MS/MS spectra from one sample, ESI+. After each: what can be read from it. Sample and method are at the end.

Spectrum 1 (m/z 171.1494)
72.0447 (515, C3H6NO+ (C6H13N lost)), 83.0858 (137, C6H11+ (C3H8N2O lost)), 88.9527 (175), 89.0711 (823, C3H9N2O+ (C6H10 lost)), 130.0173 (294), 131.9303 (125), 148.0278 (138), 149.9407 (275), 150.0145 (140), 171.1495 (999, C9H19N2O+ precursor)
Assignment: C9H19N2O+; most likely C9H18N2O as [M+H]+. No structure assigned. Confidence 0.91. Retention 0.3 min.

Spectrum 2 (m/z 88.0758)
55.0548 (39), 56.0500 (138, C3H6N+ (CH4O lost)), 60.0449 (34, C2H6NO+ (C2H4 lost)), 70.0655 (543, C4H8N+ (H2O lost)), 71.0295 (22), 71.0495 (53, C4H7O+ (NH3 lost)), 71.0689 (28), 72.0447 (165, C3H6NO+ (CH4 lost)), 72.0811 (133), 88.0759 (999, C4H10NO+ precursor)
Assignment: The ion is C4H10NO+. Confidence 0.96. Retention 0.3 min.

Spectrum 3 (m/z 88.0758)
53.0392 (14), 55.0548 (51), 56.9653 (15), 60.0449 (25, C2H6NO+ (C2H4 lost)), 70.0655 (631, C4H8N+ (H2O lost)), 71.0495 (65, C4H7O+ (NH3 lost)), 71.0688 (34), 72.0447 (33, C3H6NO+ (CH4 lost)), 72.0811 (147), 88.0759 (999, C4H10NO+ precursor)
Assignment: The ion is C4H10NO+. Confidence 0.96. Retention 0.5 min.

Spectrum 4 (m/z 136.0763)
59.0497 (204, C3H7O+ (C5H3N lost)), 71.0294 (472), 81.0701 (218, C6H9+ (C2HNO lost)), 91.0544 (999, C7H7+ (CH3NO lost)), 94.0121 (198), 94.0653 (193, C6H8N+ (C2H2O lost)), 105.0338 (171, C7H5O+ (CH5N lost)), 109.0651 (204, C7H9O+ (HCN lost)), 114.9713 (211), 136.0763 (852, C8H10NO+ precursor)
Assignment: The ion is C8H10NO+. Confidence 0.97. Retention 0.6 min.

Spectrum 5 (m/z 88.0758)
53.0392 (18), 55.0548 (52), 56.9653 (15), 60.0449 (27, C2H6NO+ (C2H4 lost)), 70.0655 (632, C4H8N+ (H2O lost)), 71.0495 (76, C4H7O+ (NH3 lost)), 71.0688 (35), 72.0447 (33, C3H6NO+ (CH4 lost)), 72.0811 (159), 88.0758 (999, C4H10NO+ precursor)
Assignment: C4H10NO+; most likely C4H9NO as [M+H]+. No structure assigned. Confidence 0.79. Retention 0.7 min.
Chance of each structure for C4H9NO [M+H]+: 2-(1-Aziridinyl)ethanol, OCCN1CC1, p=23%; butanal oxime, CCCC=NO, p=5%; not listed, p=72%

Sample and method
Instrument: Q-Exactive
Study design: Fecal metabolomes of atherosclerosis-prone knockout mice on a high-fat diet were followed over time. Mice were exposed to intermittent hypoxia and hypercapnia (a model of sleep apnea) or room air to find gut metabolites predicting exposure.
Run type: blank
Project: assorted dataset
Accession: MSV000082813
